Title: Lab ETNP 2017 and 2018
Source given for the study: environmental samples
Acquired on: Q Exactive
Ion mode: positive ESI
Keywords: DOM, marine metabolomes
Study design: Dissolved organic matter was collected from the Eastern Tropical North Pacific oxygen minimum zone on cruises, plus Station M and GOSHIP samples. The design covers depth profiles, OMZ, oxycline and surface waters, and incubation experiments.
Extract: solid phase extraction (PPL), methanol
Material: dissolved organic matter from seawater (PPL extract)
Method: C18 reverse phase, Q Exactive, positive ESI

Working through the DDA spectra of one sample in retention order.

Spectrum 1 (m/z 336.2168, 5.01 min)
(336.217, 1.00) (C19H30NO4+ (precursor)); (318.207, 0.93) (C19H28NO3+ loss of H2O); (304.120, 0.07); (162.128, 0.06) (C11H16N+); (318.135, 0.05); (176.144, 0.05) (C12H18N+); (318.174, 0.05); (258.113, 0.04);
(164.143, 0.04) (C11H18N+); (269.102, 0.04); (150.128, 0.04) (C10H16N+)
Ion C19H30NO4+, likely [M+H]+ of C19H29NO4; structure open.

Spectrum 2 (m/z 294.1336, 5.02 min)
(294.134, 1.00) (C15H20NO5+ (precursor)); (276.123, 0.77) (C15H18NO4+ loss of H2O); (258.113, 0.45) (C15H16NO3+ loss of 2 H2O); (87.044, 0.44) (C4H7O2+); (150.091, 0.41) (C9H12NO+); (155.070, 0.19) (C8H11O3+); (105.055, 0.17) (C4H9O3+); (173.081, 0.16) (C8H13O4+);
(262.107, 0.16) (C14H16NO4+ loss of CH4O); (248.128, 0.14) (C14H18NO3+ loss of CH2O2); (234.112, 0.12) (C13H16NO3+ loss of C2H4O2); (230.118, 0.12) (C14H16NO2+ loss of CH2O2 + H2O); (138.091, 0.12) (C8H12NO+); (191.092, 0.11) (C8H15O5+); (276.160, 0.09); (202.122, 0.09) (C13H16NO+ loss of C2H4O4);
(220.096, 0.09) (C12H14NO3+ loss of C3H6O2); (216.101, 0.09) (C13H14NO2+ loss of C2H6O3); (139.039, 0.08) (C7H7O3+); (188.105, 0.07); (220.131, 0.06); (262.073, 0.06); (212.114, 0.05); (244.099, 0.05);
(276.090, 0.05); (262.143, 0.04); (259.118, 0.04); (83.049, 0.04) (C5H7O+); (145.102, 0.04) (C11H13+); (190.087, 0.04); (202.088, 0.04); (276.197, 0.04);
(121.065, 0.04) (C8H9O+); (147.081, 0.04) (C10H11O+); (174.091, 0.04) (C11H12NO+); (111.044, 0.04) (C6H7O2+)
Ion C15H20NO5+, likely [M+H]+ of C15H19NO5; structure open.

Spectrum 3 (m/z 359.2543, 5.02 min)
(214.144, 1.00) (C11H20NO3+); (359.254, 0.94) (C18H35N2O5+ (precursor)); (114.091, 0.85) (C6H12NO+); (86.097, 0.65) (C5H12N+); (256.154, 0.59) (C13H22NO4+); (196.133, 0.58) (C11H18NO2+); (224.128, 0.52); (96.081, 0.39) (C6H10N+);
(129.091, 0.37) (C7H13O2+); (206.118, 0.35); (168.138, 0.23) (C10H18NO+); (228.160, 0.16) (C12H22NO3+); (186.149, 0.14) (C10H20NO2+); (128.071, 0.12) (C6H10NO2+); (341.244, 0.12) (C18H33N2O4+ loss of H2O); (146.118, 0.11) (C7H16NO2+);
(178.123, 0.11) (C11H16NO+); (111.044, 0.11) (C6H7O2+); (87.080, 0.10) (C5H11O+); (327.228, 0.10) (C17H31N2O4+ loss of CH4O); (104.107, 0.08) (C5H14NO+); (140.071, 0.08) (C7H10NO2+); (259.202, 0.06) (C13H27N2O3+); (180.138, 0.05) (C11H18NO+);
(112.076, 0.05) (C6H10NO+); (195.149, 0.05) (C11H19N2O+); (242.175, 0.05) (C13H24NO3+); (100.076, 0.05) (C5H10NO+); (97.065, 0.05) (C6H9O+)
Ion C18H35N2O5+, likely [M+H]+ of C18H34N2O5; structure open. Likely class: Fatty Acyls.

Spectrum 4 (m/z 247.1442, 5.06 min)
(247.144, 1.00) (C14H19N2O2+ (precursor)); (202.123, 0.93) (C13H16NO+ loss of CH3NO); (215.119, 0.34) (C13H15N2O+ loss of CH4O); (230.118, 0.29) (C14H16NO2+ loss of NH3); (174.092, 0.13) (C11H12NO+ loss of C3H7NO); (230.077, 0.13); (202.082, 0.12); (146.060, 0.11) (C9H8NO+);
(174.128, 0.09) (C12H16N+ loss of C2H3NO2); (187.110, 0.09); (129.070, 0.09) (C10H9+); (173.109, 0.09); (128.071, 0.08) (C6H10NO2+); (159.117, 0.08) (C12H15+ loss of C2H4N2O2); (145.101, 0.07) (C11H13+); (147.055, 0.07) (C8H7N2O+);
(212.107, 0.06) (C14H14NO+ loss of H2O + NH3); (229.124, 0.06); (176.107, 0.06) (C11H14NO+ loss of C3H5NO); (159.081, 0.06) (C11H11O+ loss of C3H8N2O); (187.075, 0.06) (C12H11O2+ loss of C2H8N2); (206.082, 0.06); (169.086, 0.06); (145.065, 0.06) (C10H9O+);
(137.060, 0.05) (C8H9O2+); (111.044, 0.05) (C6H7O2+); (197.081, 0.05); (188.107, 0.05) (C12H14NO+ loss of C2H5NO); (201.126, 0.05); (131.086, 0.05) (C10H11+); (95.049, 0.05) (C6H7O+); (100.076, 0.05) (C5H10NO+);
(173.082, 0.05); (107.085, 0.05) (C8H11+); (173.096, 0.04) (C12H13O+ loss of C2H6N2O); (81.070, 0.04) (C6H9+)
The ion is C14H19N2O2+.

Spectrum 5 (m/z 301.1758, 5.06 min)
(114.091, 1.00) (C6H12NO+); (224.128, 0.48) (C12H18NO3+ loss of C2H7NO2); (256.154, 0.41) (C13H22NO4+ loss of CH3NO); (96.081, 0.40) (C6H10N+); (206.118, 0.33) (C12H16NO2+ loss of C2H9NO3); (129.091, 0.25) (C7H13O2+); (228.160, 0.22) (C12H22NO3+ loss of C2H3NO2); (178.123, 0.10) (C11H16NO+);
(180.138, 0.06) (C11H18NO+); (146.118, 0.05) (C7H16NO2+); (128.071, 0.05) (C6H10NO2+)
The ion is C14H25N2O5+. Likely class: Fatty Acyls.

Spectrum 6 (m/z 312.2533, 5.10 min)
(186.149, 1.00) (C10H20NO2+); (101.060, 0.88) (C5H9O2+); (118.086, 0.77) (C5H12NO2+); (276.232, 0.44) (C18H30NO+ loss of 2 H2O); (127.075, 0.41) (C7H11O2+); (294.242, 0.39) (C18H32NO2+ loss of H2O); (244.154, 0.31); (85.065, 0.28) (C5H9O+);
(280.118, 0.24); (312.254, 0.23) (C18H34NO3+ (precursor)); (109.065, 0.22) (C7H9O+); (81.070, 0.19) (C6H9+); (235.097, 0.19); (168.138, 0.19) (C10H18NO+); (277.143, 0.18); (294.135, 0.17);
(262.109, 0.15); (295.118, 0.14); (234.115, 0.14); (277.107, 0.13); (252.124, 0.13); (249.113, 0.09); (276.127, 0.07); (231.102, 0.07);
(220.097, 0.07); (130.086, 0.07) (C6H12NO2+); (248.131, 0.06); (189.091, 0.06); (295.154, 0.06); (238.108, 0.06); (266.140, 0.06); (259.131, 0.06);
(248.093, 0.06); (109.101, 0.06) (C8H13+); (203.107, 0.05); (280.153, 0.05)
The ion is C18H34NO3+.

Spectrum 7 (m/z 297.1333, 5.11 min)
(219.102, 1.00) (C13H15O3+ loss of C2H6O3); (187.075, 0.96) (C12H11O2+); (159.081, 0.76) (C11H11O+); (247.096, 0.45) (C14H15O4+ loss of CH6O2); (145.065, 0.42) (C10H9O+); (177.091, 0.35) (C11H13O2+); (191.107, 0.34) (C12H15O2+); (131.086, 0.30) (C10H11+);
(279.123, 0.29) (C15H19O5+ loss of H2O); (233.117, 0.27) (C14H17O3+ loss of CH2O2 + H2O); (205.086, 0.27) (C12H13O3+ loss of C3H8O3); (173.096, 0.26) (C12H13O+); (297.133, 0.25) (C15H21O6+ (precursor)); (201.091, 0.23) (C13H13O2+ loss of C2H8O4); (237.111, 0.20); (251.127, 0.19) (C14H19O4+ loss of CH2O2);
(205.122, 0.18) (C13H17O2+ loss of C2H4O4); (119.086, 0.16) (C9H11+); (145.101, 0.16) (C11H13+); (261.111, 0.16) (C15H17O4+ loss of 2 H2O); (117.070, 0.15) (C9H9+); (163.076, 0.14) (C10H11O2+); (135.080, 0.14) (C9H11O+); (215.071, 0.14) (C13H11O3+ loss of C2H10O3);
(191.070, 0.14) (C11H11O3+); (149.096, 0.13) (C10H13O+); (229.086, 0.13) (C14H13O3+ loss of CH8O3); (175.112, 0.13) (C12H15O+); (109.065, 0.13) (C7H9O+); (133.101, 0.12) (C10H13+); (83.049, 0.12) (C5H7O+); (105.070, 0.12) (C8H9+);
(159.117, 0.12) (C12H15+); (187.111, 0.12) (C13H15O+); (121.065, 0.11) (C8H9O+); (107.086, 0.11) (C8H11+)
Ion C15H21O6+, likely [M+H]+ of C15H20O6; structure open.

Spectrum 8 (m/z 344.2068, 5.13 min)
(326.196, 1.00) (C17H28NO5+ loss of H2O); (138.091, 0.91) (C8H12NO+); (156.102, 0.23) (C8H14NO2+); (308.186, 0.22) (C17H26NO4+ loss of 2 H2O); (309.133, 0.19); (110.096, 0.18) (C7H12N+); (121.065, 0.17) (C8H9O+); (93.070, 0.12) (C7H9+);
(120.081, 0.11) (C8H10N+); (327.144, 0.11); (95.086, 0.10) (C7H11+); (291.123, 0.10); (107.086, 0.09) (C8H11+); (263.128, 0.09) (C15H19O4+ loss of C2H11NO2); (231.102, 0.09) (C14H15O3+); (277.107, 0.08);
(295.118, 0.08); (249.112, 0.08) (C14H17O4+ loss of C3H13NO2); (135.081, 0.08) (C9H11O+); (312.144, 0.07); (79.054, 0.07) (C6H7+); (95.049, 0.06) (C6H7O+); (109.065, 0.06) (C7H9O+); (203.106, 0.06);
(99.044, 0.05) (C5H7O2+); (153.091, 0.05) (C9H13O2+); (294.134, 0.05); (259.098, 0.05); (267.123, 0.05) (C14H19O5+ loss of C3H11NO); (281.139, 0.05) (C15H21O5+ loss of C2H9NO); (189.091, 0.05) (C12H13O2+); (175.076, 0.05) (C11H11O2+);
(174.112, 0.05) (C8H16NO3+); (309.097, 0.04); (245.117, 0.04) (C15H17O3+ loss of C2H13NO3); (91.054, 0.04) (C7H7+)
Ion C17H30NO6+, likely [M+H]+ of C17H29NO6; structure open.

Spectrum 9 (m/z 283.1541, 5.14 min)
(163.112, 1.00) (C11H15O+); (209.081, 0.76) (C11H13O4+ loss of C4H10O); (283.154, 0.72) (C15H23O5+ (precursor)); (265.143, 0.33) (C15H21O4+ loss of H2O); (181.122, 0.32) (C11H17O2+); (103.039, 0.28) (C4H7O3+); (181.086, 0.25) (C10H13O3+); (163.075, 0.22) (C10H11O2+);
(191.070, 0.20); (205.086, 0.18) (C12H13O3+ loss of C3H10O2); (247.133, 0.18) (C15H19O3+ loss of 2 H2O); (125.060, 0.15) (C7H9O2+); (145.065, 0.13) (C10H9O+); (167.070, 0.12) (C9H11O3+); (191.107, 0.12) (C12H15O2+ loss of C3H8O3); (135.080, 0.11) (C9H11O+);
(145.101, 0.09) (C11H13+); (187.112, 0.08) (C13H15O+ loss of C2H8O4); (147.081, 0.08) (C10H11O+); (177.091, 0.08) (C11H13O2+); (233.117, 0.08) (C14H17O3+ loss of CH6O2); (173.060, 0.07); (179.107, 0.07) (C11H15O2+); (105.070, 0.07) (C8H9+);
(205.122, 0.07) (C13H17O2+ loss of C2H6O3); (121.101, 0.06) (C9H13+); (251.091, 0.06); (159.080, 0.06); (207.101, 0.06) (C12H15O3+ loss of C3H8O2); (165.091, 0.06) (C10H13O2+); (175.075, 0.06); (107.086, 0.05) (C8H11+);
(119.086, 0.05) (C9H11+); (159.117, 0.05) (C12H15+); (233.081, 0.05); (219.102, 0.05) (C13H15O3+ loss of C2H8O2)
The ion is C15H23O5+.

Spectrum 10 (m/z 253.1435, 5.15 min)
(161.096, 1.00) (C11H13O+ loss of C3H8O3); (147.081, 0.62) (C10H11O+); (119.086, 0.55) (C9H11+); (193.122, 0.45) (C12H17O2+ loss of C2H4O2); (189.091, 0.40) (C12H13O2+ loss of C2H8O2); (179.106, 0.40) (C11H15O2+ loss of C3H6O2); (133.101, 0.33) (C10H13+); (105.070, 0.32) (C8H9+);
(221.117, 0.31) (C13H17O3+ loss of CH4O); (175.075, 0.31) (C11H11O2+ loss of C3H10O2); (193.086, 0.30) (C11H13O3+ loss of C3H8O); (207.101, 0.23) (C12H15O3+ loss of C2H6O); (235.132, 0.22) (C14H19O3+ loss of H2O); (253.142, 0.22) (C14H21O4+ (precursor)); (165.091, 0.18) (C10H13O2+ loss of C4H8O2); (175.112, 0.15) (C12H15O+ loss of C2H6O3);
(133.065, 0.15) (C9H9O+); (221.079, 0.14); (203.070, 0.13); (217.122, 0.12) (C14H17O2+ loss of 2 H2O); (235.095, 0.11); (179.071, 0.11) (C10H11O3+ loss of C4H10O); (151.076, 0.11) (C9H11O2+); (109.065, 0.10) (C7H9O+);
(189.127, 0.10) (C13H17O+ loss of CH2O2 + H2O); (161.060, 0.10); (135.081, 0.10) (C9H11O+); (147.117, 0.10) (C11H15+); (91.054, 0.09) (C7H7+); (107.086, 0.09) (C8H11+); (123.080, 0.08) (C8H11O+); (143.086, 0.07) (C11H11+);
(93.070, 0.07) (C7H9+); (149.096, 0.07) (C10H13O+); (203.106, 0.07) (C13H15O2+ loss of CH6O2); (177.091, 0.07) (C11H13O2+ loss of C3H8O2)
The ion is C14H21O4+.

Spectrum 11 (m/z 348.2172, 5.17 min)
(348.217, 1.00) (C20H30NO4+ (precursor)); (151.136, 0.18); (96.081, 0.14) (C6H10N+); (330.207, 0.03) (C20H28NO3+ loss of H2O); (150.128, 0.03) (C10H16N+); (263.092, 0.03); (313.128, 0.03); (281.102, 0.03);
(253.107, 0.03); (207.102, 0.02) (C12H15O3+); (204.174, 0.02) (C14H22N+); (136.112, 0.02) (C9H14N+); (235.097, 0.02) (C13H15O4+); (225.112, 0.02) (C12H17O4+); (175.076, 0.02) (C11H11O2+); (265.089, 0.02);
(217.122, 0.02) (C14H17O2+); (245.117, 0.02) (C15H17O3+); (138.128, 0.02) (C9H16N+); (295.118, 0.02); (221.081, 0.02) (C12H13O4+); (299.112, 0.01); (83.049, 0.01) (C5H7O+); (267.122, 0.01);
(285.132, 0.01); (330.139, 0.01); (193.086, 0.01) (C11H13O3+); (147.080, 0.01) (C10H11O+); (277.143, 0.01) (C16H21O4+ loss of C4H9N); (203.070, 0.01) (C12H11O3+); (217.087, 0.01) (C13H13O3+); (206.154, 0.01) (C13H20NO+);
(152.070, 0.01) (C8H10NO2+); (179.106, 0.01) (C11H15O2+); (263.127, 0.01) (C15H19O4+ loss of C5H11N); (127.039, 0.01) (C6H7O3+)
The ion is C20H30NO4+.

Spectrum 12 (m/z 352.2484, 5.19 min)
(352.249, 1.00) (C20H34NO4+ (precursor)); (334.238, 0.22) (C20H32NO3+ loss of H2O); (150.128, 0.12) (C10H16N+); (168.139, 0.08) (C10H18NO+); (100.076, 0.05) (C5H10NO+); (320.114, 0.05); (81.070, 0.04) (C6H9+); (112.076, 0.04) (C6H10NO+);
(159.066, 0.04) (C7H11O4+); (133.101, 0.03) (C10H13+); (107.086, 0.03) (C8H11+); (99.044, 0.03) (C5H7O2+); (131.070, 0.03) (C6H11O3+); (292.119, 0.03); (334.132, 0.03); (335.150, 0.03);
(123.117, 0.03) (C9H15+); (317.139, 0.03); (334.168, 0.03); (105.070, 0.03) (C8H9+); (193.073, 0.02) (C10H11NO3+•); (320.150, 0.02); (82.066, 0.02) (C5H8N+); (274.108, 0.02);
(121.101, 0.02) (C9H13+); (147.117, 0.02) (C11H15+); (141.054, 0.02) (C7H9O3+); (93.070, 0.02) (C7H9+); (302.108, 0.02); (109.101, 0.02) (C8H13+); (95.086, 0.02) (C7H11+); (99.081, 0.02) (C6H11O+);
(302.141, 0.02); (119.086, 0.01) (C9H11+); (306.137, 0.01); (91.054, 0.01) (C7H7+)
The ion is C20H34NO4+.

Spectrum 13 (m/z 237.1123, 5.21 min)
(131.086, 1.00) (C10H11+); (177.091, 0.73) (C11H13O2+ loss of C2H4O2); (159.081, 0.68) (C11H11O+ loss of C2H6O3); (191.107, 0.54) (C12H15O2+ loss of CH2O2); (117.070, 0.53) (C9H9+); (187.075, 0.29) (C12H11O2+ loss of CH6O2); (237.110, 0.26) (C13H17O4+ (precursor)); (205.085, 0.25) (C12H13O3+ loss of CH4O);
(163.075, 0.25) (C10H11O2+ loss of C3H6O2); (149.096, 0.21) (C10H13O+ loss of C3H4O3); (119.086, 0.17) (C9H11+); (219.101, 0.16) (C13H15O3+ loss of H2O); (135.081, 0.14) (C9H11O+); (91.054, 0.13) (C7H7+); (161.096, 0.13) (C11H13O+ loss of C2H4O3); (145.065, 0.13) (C10H9O+ loss of C3H8O3);
(105.070, 0.12) (C8H9+); (133.101, 0.12) (C10H13+); (145.101, 0.10) (C11H13+ loss of C2H4O4); (107.086, 0.09) (C8H11+); (93.070, 0.08) (C7H9+); (161.060, 0.07) (C10H9O2+ loss of C3H8O2); (149.060, 0.07) (C9H9O2+ loss of C4H8O2); (121.101, 0.06) (C9H13+);
(133.065, 0.06) (C9H9O+); (219.135, 0.06); (173.097, 0.06) (C12H13O+ loss of CH2O2 + H2O); (163.112, 0.06) (C11H15O+ loss of C2H2O3); (109.065, 0.06) (C7H9O+); (164.070, 0.05); (196.106, 0.05); (95.049, 0.05) (C6H7O+);
(111.044, 0.05) (C6H7O2+); (121.065, 0.05) (C8H9O+); (177.056, 0.05) (C10H9O3+ loss of C3H8O); (195.101, 0.05) (C11H15O3+ loss of C2H2O)
The ion is C13H17O4+.

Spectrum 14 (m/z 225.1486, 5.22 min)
(85.029, 1.00) (C4H5O2+); (207.138, 0.94) (C13H19O2+ loss of H2O); (123.117, 0.64) (C9H15+); (99.044, 0.31) (C5H7O2+); (225.148, 0.29) (C13H21O3+ (precursor)); (167.107, 0.17) (C10H15O2+ loss of C3H6O); (107.086, 0.17) (C8H11+); (183.138, 0.14) (C11H19O2+ loss of C2H2O);
(123.080, 0.13) (C8H11O+); (121.101, 0.12) (C9H13+); (151.075, 0.12) (C9H11O2+ loss of C4H10O); (149.096, 0.11) (C10H13O+ loss of C3H8O2); (109.065, 0.10) (C7H9O+); (125.096, 0.08) (C8H13O+); (139.112, 0.06) (C9H15O+ loss of C4H6O2); (165.128, 0.05) (C11H17O+ loss of C2H4O2);
(165.091, 0.05) (C10H13O2+ loss of C3H8O); (95.086, 0.05) (C7H11+); (179.107, 0.05) (C11H15O2+ loss of C2H6O); (81.070, 0.04) (C6H9+); (109.101, 0.04) (C8H13+); (105.070, 0.04) (C8H9+)
The ion is C13H21O3+.

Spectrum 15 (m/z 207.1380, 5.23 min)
(189.128, 1.00) (C13H17O+ loss of H2O); (85.029, 0.39) (C4H5O2+); (207.137, 0.22) (C13H19O2+ (precursor)); (147.081, 0.19) (C10H11O+ loss of C3H8O); (123.117, 0.16) (C9H15+ loss of C4H4O2); (161.096, 0.12) (C11H13O+ loss of C2H6O); (119.086, 0.09) (C9H11+ loss of C4H8O2); (174.104, 0.09);
(105.070, 0.05) (C8H9+); (133.065, 0.05) (C9H9O+ loss of C4H10O); (189.092, 0.05); (149.096, 0.04) (C10H13O+ loss of C3H6O)
The ion is C13H19O2+.

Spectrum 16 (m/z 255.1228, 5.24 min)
(177.091, 1.00) (C11H13O2+ loss of C2H6O3); (131.086, 0.62) (C10H11+); (159.081, 0.59) (C11H11O+ loss of C2H8O4); (205.086, 0.48) (C12H13O3+ loss of CH6O2); (191.107, 0.46) (C12H15O2+ loss of CH2O2 + H2O); (187.075, 0.44) (C12H11O2+ loss of CH8O3); (117.070, 0.41) (C9H9+); (237.112, 0.27) (C13H17O4+ loss of H2O);
(223.097, 0.27) (C12H15O4+ loss of CH4O); (163.075, 0.25) (C10H11O2+ loss of C3H8O3); (195.102, 0.22) (C11H15O3+ loss of C2H4O2); (149.096, 0.20) (C10H13O+); (135.080, 0.18) (C9H11O+); (161.096, 0.15) (C11H13O+ loss of C2H6O4); (145.065, 0.15) (C10H9O+); (219.102, 0.14) (C13H15O3+ loss of 2 H2O);
(119.086, 0.14) (C9H11+); (255.121, 0.11) (C13H19O5+ (precursor)); (91.054, 0.11) (C7H7+); (209.117, 0.11) (C12H17O3+ loss of CH2O2); (161.060, 0.10) (C10H9O2+ loss of C3H10O3); (107.086, 0.09) (C8H11+); (181.086, 0.08) (C10H13O3+ loss of C3H6O2); (133.101, 0.08) (C10H13+);
(105.070, 0.08) (C8H9+); (121.101, 0.08) (C9H13+); (109.065, 0.07) (C7H9O+); (121.065, 0.07) (C8H9O+); (153.055, 0.07) (C8H9O3+); (93.070, 0.06) (C7H9+); (149.060, 0.06) (C9H9O2+); (125.060, 0.06) (C7H9O2+);
(133.065, 0.05) (C9H9O+); (137.060, 0.05) (C8H9O2+); (163.112, 0.05) (C11H15O+ loss of C2H4O4); (111.044, 0.05) (C6H7O2+)
The ion is C13H19O5+.

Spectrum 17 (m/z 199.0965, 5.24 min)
(139.075, 1.00) (C8H11O2+ loss of C2H4O2); (167.070, 0.49) (C9H11O3+ loss of CH4O); (185.081, 0.37) (C9H13O4+ loss of CH2); (121.065, 0.35) (C8H9O+ loss of C2H6O3); (123.080, 0.21) (C8H11O+ loss of C2H4O3); (111.080, 0.17) (C7H11O+ loss of C3H4O3); (93.070, 0.17) (C7H9+); (95.086, 0.11) (C7H11+);
(149.060, 0.10) (C9H9O2+ loss of CH6O2); (105.070, 0.05) (C8H9+ loss of C2H6O4)
Ion C10H15O4+, likely [M+H]+ of C10H14O4; structure open.

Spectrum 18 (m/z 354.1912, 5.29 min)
(308.186, 1.00) (C17H26NO4+ loss of CH2O2); (354.192, 0.91) (C18H28NO6+ (precursor)); (95.086, 0.33) (C7H11+); (88.039, 0.29) (C3H6NO2+); (94.065, 0.12) (C6H8N+); (216.138, 0.09) (C14H18NO+); (155.107, 0.09) (C9H15O2+); (248.165, 0.09) (C15H22NO2+);
(294.170, 0.08) (C16H24NO4+ loss of C2H4O2); (180.102, 0.07) (C10H14NO2+); (226.107, 0.06) (C11H16NO4+); (108.081, 0.05) (C7H10N+); (322.166, 0.05) (C17H24NO5+ loss of CH4O); (119.086, 0.04) (C9H11+); (205.122, 0.04) (C13H17O2+); (154.086, 0.04) (C8H12NO2+);
(187.112, 0.04) (C13H15O+)
Ion C18H28NO6+, likely [M+H]+ of C18H27NO6; structure open. Likely class: Carboxylic acids and derivatives.
